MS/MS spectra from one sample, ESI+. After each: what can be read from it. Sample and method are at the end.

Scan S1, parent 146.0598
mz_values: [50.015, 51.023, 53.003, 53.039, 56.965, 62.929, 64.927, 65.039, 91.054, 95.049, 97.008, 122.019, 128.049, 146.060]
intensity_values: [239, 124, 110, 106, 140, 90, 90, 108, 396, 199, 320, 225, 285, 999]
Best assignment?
Ion formula C9H8NO+; adduct and structure open. Estimated probability 1.00. Retention time: 329 s.
Peaks: 146.060: C9H8NO+ (precursor); 128.049: C9H6N+ loss of H2O; 91.054: C7H7+ loss of C2HNO; 65.039: C5H5+ loss of C4H3NO; 53.039: C4H5+ loss of C5H3NO; 53.003: C3HO+ loss of C6H7N; 51.023: C4H3+ loss of C5H5NO; 50.015: C4H2+•

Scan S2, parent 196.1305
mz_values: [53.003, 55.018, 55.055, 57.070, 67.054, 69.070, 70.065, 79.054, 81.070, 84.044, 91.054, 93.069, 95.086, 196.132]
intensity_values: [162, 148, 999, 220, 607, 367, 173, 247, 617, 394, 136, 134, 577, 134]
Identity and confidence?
Ion formula C9H19NNaO2+; adduct and structure open. This ion alone may not settle the call. Estimated probability 0.94. Retention time: 358 s.
Peaks: 196.132: C9H19NNaO2+ (precursor); 95.086: C7H11+; 93.069: C7H9+; 91.054: C7H7+; 84.044: C4H6NO+; 81.070: C6H9+; 79.054: C6H7+; 70.065: C4H8N+; 69.070: C5H9+; 67.054: C5H7+; 57.070: C4H9+; 55.055: C4H7+; 55.018: C3H3O+; 53.003: C3HO+

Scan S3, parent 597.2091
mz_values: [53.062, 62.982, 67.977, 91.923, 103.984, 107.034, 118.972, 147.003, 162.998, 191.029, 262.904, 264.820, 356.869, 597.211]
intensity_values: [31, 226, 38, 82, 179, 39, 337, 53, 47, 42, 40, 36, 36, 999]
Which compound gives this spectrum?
No confident match or formula. Retention time: 354 s.

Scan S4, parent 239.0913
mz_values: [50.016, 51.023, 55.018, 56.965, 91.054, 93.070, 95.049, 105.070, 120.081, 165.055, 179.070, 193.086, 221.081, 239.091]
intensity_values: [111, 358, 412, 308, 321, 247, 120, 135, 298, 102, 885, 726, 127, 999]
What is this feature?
Level 4: C12H14O5 | [M+H]+. Retention time: 383 s.
Peaks: 239.091: C12H15O5+ (precursor); 221.081: C12H13O4+ loss of H2O; 193.086: C11H13O3+ loss of CH2O2; 179.070: C10H11O3+ loss of C2H4O2; 165.055: C9H9O3+ loss of C3H6O2; 105.070: C8H9+; 95.049: C6H7O+; 93.070: C7H9+; 91.054: C7H7+; 55.018: C3H3O+; 51.023: C4H3+; 50.016: C4H2+•

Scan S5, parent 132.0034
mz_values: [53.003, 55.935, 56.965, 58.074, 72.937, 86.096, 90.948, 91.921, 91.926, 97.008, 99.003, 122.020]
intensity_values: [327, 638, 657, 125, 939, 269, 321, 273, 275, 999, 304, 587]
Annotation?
Unassigned. Retention time: 353 s.

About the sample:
Organism or sample type: Homo sapiens
Mass spectrometer: Q Exactive
Material: plasma
Clinical group: first episode psychosis
Title: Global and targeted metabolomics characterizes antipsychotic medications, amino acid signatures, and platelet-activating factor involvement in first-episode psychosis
